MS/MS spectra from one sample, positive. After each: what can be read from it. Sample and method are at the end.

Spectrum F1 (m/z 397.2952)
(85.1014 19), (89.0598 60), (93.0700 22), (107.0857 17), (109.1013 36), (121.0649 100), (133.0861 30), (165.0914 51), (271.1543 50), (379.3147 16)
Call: Composition C23H41O5+; not identified further. Class: Phenol ethers. (p = 1.00). Retention time: 10.6 min.
Peak formulas, by exact mass: 85.1014 C6H13+; 93.0700 C7H9+; 107.0857 C8H11+; 109.1013 C8H13+; 121.0649 C8H9O+; 165.0914 C10H13O2+; 271.1543 C14H23O5+

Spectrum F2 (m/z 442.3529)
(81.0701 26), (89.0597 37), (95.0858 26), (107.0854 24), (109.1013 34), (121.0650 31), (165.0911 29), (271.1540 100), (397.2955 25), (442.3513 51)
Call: Composition C25H48NO5+; not identified further. (p = 0.97). Retention time: 10.6 min.
Peak formulas, by exact mass: 81.0701 C6H9+; 95.0858 C7H11+; 107.0854 C8H11+; 109.1013 C8H13+; 121.0650 C8H9O+; 165.0911 C10H13O2+; 271.1540 C14H23O5+; 397.2955 C23H41O5+ (loss of C2H7N); 442.3513 precursor

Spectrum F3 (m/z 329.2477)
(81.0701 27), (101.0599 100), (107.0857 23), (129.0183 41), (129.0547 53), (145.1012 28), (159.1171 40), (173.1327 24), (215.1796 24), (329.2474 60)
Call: Composition C22H33O2+; not identified further. (p = 0.99). Retention time: 10.7 min.
Peak formulas, by exact mass: 81.0701 C6H9+; 101.0599 C5H9O2+; 107.0857 C8H11+; 145.1012 C11H13+; 159.1171 C12H15+; 173.1327 C13H17+; 215.1796 C16H23+; 329.2474 precursor

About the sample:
Source given for the study: Ocean Environmental Samples
MS platform: Q Exactive
Method: Q Exactive
Project: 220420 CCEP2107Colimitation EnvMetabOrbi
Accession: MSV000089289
